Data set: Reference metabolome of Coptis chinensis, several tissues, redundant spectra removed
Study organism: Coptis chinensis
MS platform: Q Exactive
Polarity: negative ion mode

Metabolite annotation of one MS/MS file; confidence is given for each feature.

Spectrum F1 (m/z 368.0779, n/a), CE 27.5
137.024/5 [C7H5O3-]
152.047/7 [C8H8O3-•]
177.006/6
178.014/2
236.071/2
238.088/5 [C15H12NO2-]
263.055/1
264.067/6 [C16H10NO3-]
266.083/5 [C16H12NO3-]
279.053/2
281.071/3
282.078/5 [C16H12NO4- (C3H2O3 lost)]
290.046/2
291.054/2
292.062/18 [C17H10NO4- (C2H4O3 lost)]
294.077/2
296.069/2
307.048/9 [C17H9NO5-•]
308.057/32 [C17H10NO5- (C2H4O2 lost)]
309.065/7 [C17H11NO5-•]
310.072/30 [C17H12NO5- (C2H2O2 lost)]
324.087/7 [C18H14NO5- (CO2 lost)]
325.096/20
336.052/34 [C18H10NO6- (CH4O lost)]
337.060/56 [C18H11NO6-•]
338.067/16 [C18H12NO6- (CH2O lost)]
340.119/37
368.077/100 [precursor]
What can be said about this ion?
Ion formula C19H14NO7-; adduct and structure open. (p = 0.98)

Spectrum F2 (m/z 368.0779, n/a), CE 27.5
175.027/100 [C9H5NO3-•]
191.057/2
294.042/6
308.057/2
324.087/2
368.077/48 [precursor]
Best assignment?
Tentative composition C19H14NO7-. (p = 0.73)

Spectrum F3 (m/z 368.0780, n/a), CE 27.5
266.045/8 [C15H8NO4-]
280.060/6
294.041/100
309.065/18 [C17H11NO5-•]
324.088/94 [C18H14NO5- (CO2 lost)]
Which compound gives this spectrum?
Ion formula C19H14NO7-; adduct and structure open. (p = 0.90)

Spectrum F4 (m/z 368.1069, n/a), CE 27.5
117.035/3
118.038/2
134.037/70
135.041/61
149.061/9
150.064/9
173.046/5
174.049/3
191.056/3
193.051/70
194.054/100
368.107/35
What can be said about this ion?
No confident match or formula.

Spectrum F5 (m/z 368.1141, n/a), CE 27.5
137.024/9 [C7H5O3-]
152.048/17 [C8H8O3-•]
238.088/7 [C15H12NO2-]
254.081/3
262.051/5
264.067/7 [C16H10NO3-]
266.083/5 [C16H12NO3-]
281.071/7
282.078/9 [C16H12NO4- (C4H6O2 lost)]
291.054/8
292.062/32 [C17H10NO4- (C3H8O2 lost)]
294.077/2
309.065/2
310.073/55 [C17H12NO5- (C3H6O lost)]
324.088/18 [C18H14NO5- (C2H4O lost)]
325.096/45 [C18H15NO5-•]
340.119/100 [C19H18NO5- (CO lost)]
353.090/3
368.114/60 [precursor]
Annotation?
Ion formula C20H18NO6-; adduct and structure open. (p = 1.00)

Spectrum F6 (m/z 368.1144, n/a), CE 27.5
108.022/2
122.037/3
123.045/15 [C7H7O2-]
136.017/8
137.025/9 [C7H5O3-]
151.040/15 [C8H7O3-]
160.040/5 [C9H6NO2-]
174.056/6 [C10H8NO2-]
264.067/3
280.062/28 [C16H10NO4- (C4H8O2 lost)]
282.077/8 [C16H12NO4- (C4H6O2 lost)]
292.063/5 [C17H10NO4- (C3H8O2 lost)]
294.077/9 [C17H12NO4- (C3H6O2 lost)]
295.084/12 [C17H13NO4-•]
296.093/7 [C17H14NO4- (C3H4O2 lost)]
297.101/7
306.077/4 [C18H12NO4- (C2H6O2 lost)]
307.086/3
310.072/8 [C17H12NO5- (C3H6O lost)]
324.087/20 [C18H14NO5- (C2H4O lost)]
325.095/19 [C18H15NO5-•]
340.119/100 [C19H18NO5- (CO lost)]
368.114/56 [precursor]
Which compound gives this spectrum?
Ion formula C20H18NO6-; adduct and structure open. (p = 0.96)

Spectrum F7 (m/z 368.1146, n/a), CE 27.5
59.014/40 [C2H3O2-]
137.024/13 [C7H5O3-]
152.048/26 [C8H8O3-•]
167.072/3
173.046/4 [C7H9O5-]
174.049/3
191.057/3
208.078/2
238.088/7 [C15H12NO2-]
253.074/2
254.083/3
262.052/8
264.066/7 [C16H10NO3-]
266.082/3
281.045/15 [C16H9O5- (C4H9NO lost)]
281.071/8
282.078/15 [C16H12NO4- (C4H6O2 lost)]
291.054/9
292.062/44 [C17H10NO4- (C3H8O2 lost)]
296.068/7
309.063/4
310.072/63 [C17H12NO5- (C3H6O lost)]
311.094/8 [C18H15O5- (C2H3NO lost)]
324.089/21 [C18H14NO5- (C2H4O lost)]
325.096/49 [C18H15NO5-•]
340.119/100 [C19H18NO5- (CO lost)]
353.091/4
368.115/81 [precursor]
Best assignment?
Ion formula C20H18NO6-; adduct and structure open. (p = 1.00)

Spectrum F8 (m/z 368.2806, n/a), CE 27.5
56.051/3 [C3H6N-]
74.025/67 [C2H4NO2-]
104.035/7 [C3H6NO3-]
118.104/3
173.046/5
192.059/4
209.060/3
263.241/3
300.078/3
306.281/22 [C20H36NO- (CH2O3 lost)]
320.259/21 [C20H34NO2- (CH4O2 lost)]
338.270/18 [C20H36NO3- (CH2O lost)]
368.281/100 [precursor]
What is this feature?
C21H38NO4-; most likely C21H39NO4 as [M-H]-. No structure assigned. Likely class: Carboxylic acids and derivatives. (p = 0.94)

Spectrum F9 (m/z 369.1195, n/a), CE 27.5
59.014/2
101.025/4
117.035/7 [C8H5O-]
119.050/4 [C8H7O-]
123.045/18 [C7H7O2-]
134.038/7
145.030/100 [C9H5O2-]
153.056/33 [C8H9O3-]
163.041/7 [C9H7O3-]
193.050/6 [C10H9O4-]
195.056/4
369.119/58 [precursor]
Identity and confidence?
Ion formula C17H21O9-; adduct and structure open. (p = 1.00)

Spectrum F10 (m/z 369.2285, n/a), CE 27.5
59.014/3
155.108/10 [C9H15O2-]
171.103/8 [C9H15O3-]
279.233/20 [C18H31O2- (C2H2O4 lost)]
297.244/100 [C18H33O3- (C2O3 lost)]
Which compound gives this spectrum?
Tentative composition C20H33O6-. (p = 0.86)

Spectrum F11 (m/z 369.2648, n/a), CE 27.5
87.009/42 [C3H3O3-]
105.019/84 [C3H5O4-]
108.045/2
281.249/100 [C18H33O2- (C3H4O3 lost)]
369.265/29 [precursor]
What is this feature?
Ion formula C21H37O5-; adduct and structure open. (p = 1.00)

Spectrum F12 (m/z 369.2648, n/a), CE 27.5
59.014/4
91.040/6 [C3H7O3-]
195.139/23 [C12H19O2-]
277.217/22 [C18H29O2- (C3H8O3 lost)]
295.228/100 [C18H31O3- (C3H6O2 lost)]
What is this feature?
Ion formula C21H37O5-; adduct and structure open. (p = 1.00)

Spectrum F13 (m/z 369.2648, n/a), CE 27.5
75.009/3
87.009/44 [C3H3O3-]
105.019/84 [C3H5O4-]
253.218/3
281.249/100 [C18H33O2- (C3H4O3 lost)]
369.264/38 [precursor]
Identity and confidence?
Ion formula C21H37O5-; adduct and structure open. (p = 1.00)

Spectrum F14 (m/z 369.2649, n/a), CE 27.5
79.957/5
91.040/4 [C3H7O3-]
171.103/35 [C9H15O3-]
277.217/52 [C18H29O2- (C3H8O3 lost)]
295.196/4
295.228/100 [C18H31O3- (C3H6O2 lost)]
369.265/5 [precursor]
What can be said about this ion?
Ion formula C21H37O5-; adduct and structure open. (p = 1.00)

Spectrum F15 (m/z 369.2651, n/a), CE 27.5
59.014/4
91.040/8 [C3H7O3-]
171.102/8 [C9H15O3-]
195.139/20 [C12H19O2-]
277.181/13
277.217/29 [C18H29O2- (C3H8O3 lost)]
295.192/9 [C17H27O4- (C4H10O lost)]
295.228/100 [C18H31O3- (C3H6O2 lost)]
Identity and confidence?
Ion formula C21H37O5-; adduct and structure open. (p = 1.00)

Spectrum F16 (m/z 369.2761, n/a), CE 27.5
58.030/10 [C2H4NO-]
70.030/19 [C3H4NO-]
71.025/2
87.056/2
96.009/21 [C4H2NO2-]
97.089/1
113.036/12 [C4H5N2O2-]
114.020/36 [C4H4NO3-]
131.046/17 [C4H7N2O3-]
179.232/1
210.923/1
254.249/49 [C16H32NO-]
279.233/2
280.265/5 [C18H34NO- (C2H3NO3 lost)]
297.243/1
351.266/37 [C20H35N2O3- (H2O lost)]
369.276/100 [precursor]
Best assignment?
Ion formula C20H37N2O4-; adduct and structure open. Likely class: Carboxylic acids and derivatives. (p = 1.00)

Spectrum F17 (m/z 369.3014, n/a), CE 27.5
57.035/5 [C3H5O-]
71.050/15 [C4H7O-]
82.078/2
96.128/3
99.926/5
100.933/4
115.921/6
116.929/24
227.201/4
267.269/56 [C18H35O-]
267.781/3
281.286/28 [C19H37O- (C3H4O3 lost)]
369.301/100 [precursor]
What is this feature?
C22H41O4-; most likely C22H42O4 as [M-H]-. No structure assigned. (p = 0.95)

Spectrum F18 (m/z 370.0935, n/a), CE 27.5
163.040/4 [C9H7O3-]
177.007/8
178.015/8
190.015/5
191.023/61 [C9H5NO4-•]
192.031/15 [C9H6NO4-]
206.046/79 [C10H8NO4-]
223.012/34 [C9H5NO6-•]
326.069/4
355.070/9 [C18H13NO7-•]
370.094/100 [precursor]
Identity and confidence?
Tentative composition C19H16NO7-. (p = 0.87)

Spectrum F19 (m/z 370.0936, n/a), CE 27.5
59.014/1
130.088/3
133.017/7
147.033/2
148.040/17 [C8H6NO2-]
150.056/1
152.035/2 [C7H6NO3-]
161.025/4 [C9H5O3-]
162.020/1
162.032/6 [C9H6O3-•]
163.040/1
175.027/40 [C9H5NO3-•]
176.035/2 [C9H6NO3-]
178.051/4 [C9H8NO3-]
190.052/4 [C10H8NO3-]
206.046/1
236.072/6 [C15H10NO2-]
266.083/4 [C16H12NO3-]
268.062/4 [C15H10NO4-]
279.053/7 [C16H9NO4-•]
293.071/1
294.077/1
296.057/40 [C16H10NO5- (C3H6O2 lost)]
310.071/10
311.080/10 [C17H13NO5-•]
326.067/9 [C17H12NO6- (C2H4O lost)]
326.104/24 [C18H16NO5- (CO2 lost)]
370.094/100 [precursor]
Best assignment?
Ion formula C19H16NO7-; adduct and structure open. (p = 0.99)

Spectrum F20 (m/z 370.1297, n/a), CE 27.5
137.024/3
139.040/3
149.023/3
160.040/3
174.056/9 [C10H8NO2-]
253.075/3
268.095/3
269.069/3
279.054/16 [C16H9NO4-•]
280.062/38 [C16H10NO4- (C4H10O2 lost)]
284.092/4 [C16H14NO4- (C4H6O2 lost)]
294.078/24 [C17H12NO4- (C3H8O2 lost)]
296.057/4 [C16H10NO5- (C4H10O lost)]
296.092/4
297.063/17
311.081/9
312.053/4
312.088/75 [C17H14NO5- (C3H6O lost)]
322.072/4
325.061/4
326.104/100 [C18H16NO5- (C2H4O lost)]
327.111/37 [C18H17NO5-•]
337.096/4
340.083/9 [C18H14NO6- (C2H6 lost)]
342.135/96 [C19H20NO5- (CO lost)]
352.120/17 [C20H18NO5- (H2O lost)]
355.107/7
370.130/67 [precursor]
Best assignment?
Ion formula C20H20NO6-; adduct and structure open. (p = 1.00)

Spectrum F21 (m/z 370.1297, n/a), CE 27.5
265.014/11
280.039/1
282.019/1
294.057/1
295.024/1
296.033/9
297.040/11 [C16H9O6- (C4H11N lost)]
310.049/1
311.056/47 [C17H11O6- (C3H9N lost)]
312.062/1
322.072/1
323.042/1
323.080/35 [C18H13NO5-•]
325.063/1
338.104/14 [C19H16NO5- (CH4O lost)]
340.083/12 [C18H14NO6- (C2H6 lost)]
355.107/19 [C19H17NO6-•]
370.130/100 [precursor]
What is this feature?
Ion formula C20H20NO6-; adduct and structure open. (p = 1.00)

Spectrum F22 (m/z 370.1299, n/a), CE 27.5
208.034/2
282.017/4
294.054/4
295.025/5
296.032/17
297.041/16 [C16H9O6- (C4H11N lost)]
310.048/8
311.056/87 [C17H11O6- (C3H9N lost)]
322.073/3
325.065/3
338.104/19 [C19H16NO5- (CH4O lost)]
340.083/25 [C18H14NO6- (C2H6 lost)]
355.106/25 [C19H17NO6-•]
370.130/100 [precursor]
Identity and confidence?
Ion formula C20H20NO6-; adduct and structure open. (p = 1.00)
